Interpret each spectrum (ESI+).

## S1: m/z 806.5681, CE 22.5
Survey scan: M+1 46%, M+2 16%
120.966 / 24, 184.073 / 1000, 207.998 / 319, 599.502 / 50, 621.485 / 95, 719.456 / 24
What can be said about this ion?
Lipid: PC 38:6 (C46H80NO8P, [M+H]+). Sum composition; the individual chains are not resolved. It comes off at 425 s.
Peak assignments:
599.502 = C39H67O4+
184.073 = C5H15NO4P+

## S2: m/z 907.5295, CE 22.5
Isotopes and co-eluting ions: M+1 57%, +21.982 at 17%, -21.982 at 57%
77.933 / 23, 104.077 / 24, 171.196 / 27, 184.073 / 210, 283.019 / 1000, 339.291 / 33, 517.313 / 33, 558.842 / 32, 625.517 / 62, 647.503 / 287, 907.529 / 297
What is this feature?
Likely formula C47H81O13P ([M+Na]+, ion C47H81NaO13P+). It comes off at 425 s.
Peak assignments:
907.529 = C47H81NaO13P+ (precursor)
283.019 = C6H13NaO9P+
184.073 = C9H12O4+•

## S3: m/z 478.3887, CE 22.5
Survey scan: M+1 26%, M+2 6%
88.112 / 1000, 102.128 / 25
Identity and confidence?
Ion formula C29H52NO4+; adduct and structure open. It comes off at 426 s.
Peak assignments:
88.112 = C5H14N+

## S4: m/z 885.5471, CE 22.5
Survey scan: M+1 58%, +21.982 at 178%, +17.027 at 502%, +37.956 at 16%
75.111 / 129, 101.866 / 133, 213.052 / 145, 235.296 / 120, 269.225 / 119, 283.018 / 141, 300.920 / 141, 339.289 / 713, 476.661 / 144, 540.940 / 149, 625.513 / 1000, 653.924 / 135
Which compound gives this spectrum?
[M+H]+ of PI 38:5, C47H81O13P. Another ion of the same compound would help confirm this. It comes off at 426 s.
Peak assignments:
339.289 = C21H39O3+
269.225 = C20H29+
213.052 = C6H14O6P+

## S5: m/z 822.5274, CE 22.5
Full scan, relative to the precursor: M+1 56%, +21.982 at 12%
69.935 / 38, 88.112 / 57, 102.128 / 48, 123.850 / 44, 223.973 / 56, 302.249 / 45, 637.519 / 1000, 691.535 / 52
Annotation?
[M+H]+ of PS 39:6, C45H76NO10P (rule-based lipid annotation). Only the total of carbons and double bonds is known. It comes off at 427 s.
Peak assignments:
302.249 = C20H32NO+
102.128 = C6H16N+
88.112 = C5H14N+

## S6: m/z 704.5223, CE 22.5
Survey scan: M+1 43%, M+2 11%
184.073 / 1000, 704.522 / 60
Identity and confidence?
Likely formula C38H74NO8P ([M+H]+, ion C38H75NO8P+). It comes off at 427 s.
Peak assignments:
704.522 = C38H75NO8P+ (precursor)
184.073 = C5H15NO4P+

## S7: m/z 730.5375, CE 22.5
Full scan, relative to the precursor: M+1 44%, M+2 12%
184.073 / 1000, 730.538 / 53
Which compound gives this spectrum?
Ion formula C40H77NO8P+; adduct and structure open. It comes off at 428 s.
Peak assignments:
730.538 = C40H77NO8P+ (precursor)
184.073 = C5H15NO4P+

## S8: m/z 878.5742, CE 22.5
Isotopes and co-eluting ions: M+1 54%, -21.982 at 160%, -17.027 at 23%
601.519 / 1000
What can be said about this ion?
Likely formula C45H81O13P ([M+NH4]+, ion C45H85NO13P+). Likely class: Glycerophospholipids. It comes off at 429 s.
Peak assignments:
601.519 = C39H69O4+

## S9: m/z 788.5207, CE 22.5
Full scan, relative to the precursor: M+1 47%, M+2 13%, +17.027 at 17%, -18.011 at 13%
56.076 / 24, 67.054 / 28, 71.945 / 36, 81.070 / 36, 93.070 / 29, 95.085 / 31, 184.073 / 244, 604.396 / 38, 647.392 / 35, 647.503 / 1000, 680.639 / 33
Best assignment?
Ion formula C45H75NO8P+; adduct and structure open. Likely class: Glycerophospholipids. It comes off at 429 s.
Peak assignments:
647.503 = C43H67O4+
184.073 = C5H15NO4P+

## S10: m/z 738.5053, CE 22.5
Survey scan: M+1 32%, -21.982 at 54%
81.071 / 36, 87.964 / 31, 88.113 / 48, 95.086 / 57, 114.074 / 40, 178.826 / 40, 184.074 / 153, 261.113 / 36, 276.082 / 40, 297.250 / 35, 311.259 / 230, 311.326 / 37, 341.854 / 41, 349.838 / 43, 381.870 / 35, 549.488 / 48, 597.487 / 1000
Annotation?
Ion formula C41H73NO8P+; adduct and structure open. It comes off at 429 s.
Peak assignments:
597.487 = C39H65O4+
549.488 = C35H65O4+
311.259 = C19H35O3+
184.074 = C5H15NO4P+
95.086 = C7H11+
88.113 = C5H14N+

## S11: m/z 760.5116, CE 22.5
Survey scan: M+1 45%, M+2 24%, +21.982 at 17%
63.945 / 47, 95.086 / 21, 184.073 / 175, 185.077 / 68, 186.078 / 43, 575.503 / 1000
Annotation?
PS 34:2, C40H74NO10P, [M+H]+; phosphatidylserine by its class-specific fragments. Only the total of carbons and double bonds is known. It comes off at 430 s.
Peak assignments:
575.503 = C37H67O4+

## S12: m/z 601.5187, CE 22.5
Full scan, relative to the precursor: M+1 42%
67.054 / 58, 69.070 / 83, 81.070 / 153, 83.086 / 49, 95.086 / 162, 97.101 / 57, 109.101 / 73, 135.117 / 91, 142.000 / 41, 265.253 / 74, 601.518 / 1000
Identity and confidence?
Tentative composition C39H69O4+. It comes off at 430 s.
Peak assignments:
601.518 = C39H69O4+ (precursor)
265.253 = C18H33O+
135.117 = C10H15+
109.101 = C8H13+
97.101 = C7H13+
95.086 = C7H11+
83.086 = C6H11+
81.070 = C6H9+
69.070 = C5H9+
67.054 = C5H7+

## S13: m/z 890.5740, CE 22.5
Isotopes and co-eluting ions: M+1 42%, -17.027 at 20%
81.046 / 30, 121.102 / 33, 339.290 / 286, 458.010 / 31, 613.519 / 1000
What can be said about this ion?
PI 37:4, C46H81O13P, [M+NH4]+; phosphatidylinositol by its class-specific fragments. Only the total of carbons and double bonds is known. It comes off at 431 s.
Peak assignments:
613.519 = C40H69O4+
339.290 = C21H39O3+

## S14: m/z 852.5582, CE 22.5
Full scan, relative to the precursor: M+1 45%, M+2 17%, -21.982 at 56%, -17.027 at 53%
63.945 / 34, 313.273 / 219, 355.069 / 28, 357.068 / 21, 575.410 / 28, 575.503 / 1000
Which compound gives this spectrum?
Level 3: PI 34:2 | C43H79O13P | [M+NH4]+. Sum composition; the individual chains are not resolved. It comes off at 431 s.
Peak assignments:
575.503 = C37H67O4+
313.273 = C19H37O3+

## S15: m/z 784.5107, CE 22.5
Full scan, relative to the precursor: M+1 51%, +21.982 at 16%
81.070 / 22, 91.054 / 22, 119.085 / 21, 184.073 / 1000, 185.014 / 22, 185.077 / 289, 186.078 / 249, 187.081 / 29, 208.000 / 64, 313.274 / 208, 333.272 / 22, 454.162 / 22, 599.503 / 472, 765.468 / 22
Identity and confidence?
Level 3: PS 36:4 | C42H74NO10P | [M+H]+. Sum composition; the individual chains are not resolved. It comes off at 432 s.
Peak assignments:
599.503 = C39H67O4+
313.274 = C19H37O3+
208.000 = C5H7NO6P+

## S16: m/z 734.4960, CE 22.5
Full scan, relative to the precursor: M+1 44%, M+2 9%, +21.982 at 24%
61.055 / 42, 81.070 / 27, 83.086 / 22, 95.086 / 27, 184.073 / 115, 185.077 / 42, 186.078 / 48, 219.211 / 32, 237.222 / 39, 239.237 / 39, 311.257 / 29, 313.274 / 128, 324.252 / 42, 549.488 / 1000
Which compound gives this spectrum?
Level 3: PS 32:1 | C38H72NO10P | [M+H]+. Only the total of carbons and double bonds is known. It comes off at 432 s.
Peak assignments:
549.488 = C35H65O4+
324.252 = C19H34NO3+
313.274 = C19H37O3+

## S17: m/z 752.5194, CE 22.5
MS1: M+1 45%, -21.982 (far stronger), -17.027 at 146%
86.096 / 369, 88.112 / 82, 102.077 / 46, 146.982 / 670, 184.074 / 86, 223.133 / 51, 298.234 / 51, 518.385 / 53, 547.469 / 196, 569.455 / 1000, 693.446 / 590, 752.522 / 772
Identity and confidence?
Likely formula C40H76NO8P ([M+Na]+, ion C40H76NNaO8P+). It comes off at 432 s.
Peak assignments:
752.522 = C40H76NNaO8P+ (precursor)
693.446 = C37H67NaO8P+ (C3H9N lost)
518.385 = C31H52NO5+
298.234 = C15H33NNaO3+
223.133 = C13H19O3+
146.982 = C2H5NaO4P+
88.112 = C5H14N+
86.096 = C5H12N+

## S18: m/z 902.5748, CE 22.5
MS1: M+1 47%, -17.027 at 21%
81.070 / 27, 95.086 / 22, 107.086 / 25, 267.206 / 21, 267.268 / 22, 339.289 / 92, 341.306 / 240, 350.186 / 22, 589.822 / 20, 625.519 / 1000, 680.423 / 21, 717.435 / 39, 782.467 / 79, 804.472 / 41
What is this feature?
Fragments are those of a phosphatidylinositol. Mass fits PI 38:5, C47H81O13P, as [M+NH4]+. Sum composition; the individual chains are not resolved. It comes off at 434 s.
Peak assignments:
341.306 = C21H41O3+
339.289 = C21H39O3+

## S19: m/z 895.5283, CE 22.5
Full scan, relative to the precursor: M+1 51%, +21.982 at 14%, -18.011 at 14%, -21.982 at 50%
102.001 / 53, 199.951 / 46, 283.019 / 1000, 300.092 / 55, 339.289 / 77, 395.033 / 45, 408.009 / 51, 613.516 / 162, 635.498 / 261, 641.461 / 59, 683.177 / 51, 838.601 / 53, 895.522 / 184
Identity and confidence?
Likely formula C46H81O13P ([M+Na]+, ion C46H81NaO13P+). Likely class: Glycerophospholipids. It comes off at 434 s.
Peak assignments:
895.522 = C46H81NaO13P+ (precursor)
283.019 = C6H13NaO9P+

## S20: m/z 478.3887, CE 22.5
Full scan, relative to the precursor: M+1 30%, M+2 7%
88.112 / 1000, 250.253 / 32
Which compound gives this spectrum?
Ion formula C29H52NO4+; adduct and structure open. It comes off at 434 s.
Peak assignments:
88.112 = C5H14N+

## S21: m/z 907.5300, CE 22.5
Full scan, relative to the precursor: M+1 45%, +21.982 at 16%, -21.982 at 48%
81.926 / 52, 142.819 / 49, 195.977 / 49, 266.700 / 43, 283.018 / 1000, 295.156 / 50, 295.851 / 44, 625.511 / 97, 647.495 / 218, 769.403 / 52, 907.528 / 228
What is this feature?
Likely formula C47H81O13P ([M+Na]+, ion C47H81NaO13P+). It comes off at 434 s.
Peak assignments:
907.528 = C47H81NaO13P+ (precursor)
283.018 = C6H13NaO9P+

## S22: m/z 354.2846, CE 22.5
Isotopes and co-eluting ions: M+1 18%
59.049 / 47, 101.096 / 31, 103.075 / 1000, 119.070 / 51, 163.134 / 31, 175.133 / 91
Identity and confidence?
Likely formula C17H36O6 ([M+NH4]+, ion C17H40NO6+). Likely class: Organooxygen compounds. It comes off at 435 s.
Peak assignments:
175.133 = C9H19O3+
119.070 = C5H11O3+
103.075 = C5H11O2+
59.049 = C3H7O+
Ranked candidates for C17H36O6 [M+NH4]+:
28% CCCCOCCOCCOCOCCOCCOCCCC
72% none of these

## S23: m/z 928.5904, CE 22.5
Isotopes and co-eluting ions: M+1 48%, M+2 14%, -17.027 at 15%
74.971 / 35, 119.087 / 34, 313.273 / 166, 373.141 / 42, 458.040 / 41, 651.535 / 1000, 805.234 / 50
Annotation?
Fragments are those of a phosphatidylinositol. Mass fits PI 40:6, C49H83O13P, as [M+NH4]+. Only the total of carbons and double bonds is known. It comes off at 435 s.
Peak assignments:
313.273 = C19H37O3+

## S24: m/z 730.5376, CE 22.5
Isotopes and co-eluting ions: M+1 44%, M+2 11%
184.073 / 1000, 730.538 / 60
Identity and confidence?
Ion formula C40H77NO8P+; adduct and structure open. Likely class: Glycerophospholipids. It comes off at 437 s.
Peak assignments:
730.538 = C40H77NO8P+ (precursor)
184.073 = C5H15NO4P+

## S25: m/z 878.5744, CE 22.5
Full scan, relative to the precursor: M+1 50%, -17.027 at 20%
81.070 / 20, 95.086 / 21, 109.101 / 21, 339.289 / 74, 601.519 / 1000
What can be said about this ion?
Fragments are those of a phosphatidylinositol. Mass fits PI 36:3, C45H81O13P, as [M+NH4]+. Only the total of carbons and double bonds is known. It comes off at 437 s.
Peak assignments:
601.519 = C39H69O4+
339.289 = C21H39O3+

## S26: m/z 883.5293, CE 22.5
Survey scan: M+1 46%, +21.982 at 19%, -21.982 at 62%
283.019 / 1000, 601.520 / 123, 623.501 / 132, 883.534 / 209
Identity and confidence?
Likely formula C45H81O13P ([M+Na]+, ion C45H81NaO13P+). It comes off at 437 s.
Peak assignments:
883.534 = C45H81NaO13P+ (precursor)
283.019 = C6H13NaO9P+

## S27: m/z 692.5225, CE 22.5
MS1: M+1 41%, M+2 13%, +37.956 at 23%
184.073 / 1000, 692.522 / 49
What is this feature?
PC 29:0, C37H74NO8P, [M+H]+; phosphatidylcholine by its class-specific fragments. Sum composition; the individual chains are not resolved. It comes off at 437 s.
Peak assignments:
692.522 = C37H75NO8P+ (precursor)
184.073 = C5H15NO4P+

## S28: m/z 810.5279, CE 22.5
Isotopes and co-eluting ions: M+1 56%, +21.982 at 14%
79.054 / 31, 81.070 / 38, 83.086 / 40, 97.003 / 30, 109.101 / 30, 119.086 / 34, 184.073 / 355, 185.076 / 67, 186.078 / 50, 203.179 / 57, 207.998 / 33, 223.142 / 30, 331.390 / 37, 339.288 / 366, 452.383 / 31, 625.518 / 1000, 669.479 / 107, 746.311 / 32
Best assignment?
Lipid: PS 38:5 (C44H76NO10P, [M+H]+). Sum composition; the individual chains are not resolved. It comes off at 439 s.
Peak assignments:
339.288 = C21H39O3+
203.179 = C15H23+

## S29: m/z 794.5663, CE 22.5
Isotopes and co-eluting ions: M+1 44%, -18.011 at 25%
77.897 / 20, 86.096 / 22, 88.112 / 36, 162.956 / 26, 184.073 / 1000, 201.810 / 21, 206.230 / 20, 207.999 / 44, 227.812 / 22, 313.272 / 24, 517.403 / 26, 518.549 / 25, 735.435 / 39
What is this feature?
Ion formula C45H81NO8P+; adduct and structure open. Likely class: Glycerophospholipids. It comes off at 439 s.
Peak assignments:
184.073 = C5H15NO4P+

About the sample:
Species: Homo sapiens
MS platform: Thermo Q Exactive Orbitrap
Sample: method: Reversed phase; Acquity CSH C18 (100 x 2.1mm, 1.7um); time: 24 h; strain: HepG2; treatment: desaturase inhibitor; material: HepG2 cells
Title: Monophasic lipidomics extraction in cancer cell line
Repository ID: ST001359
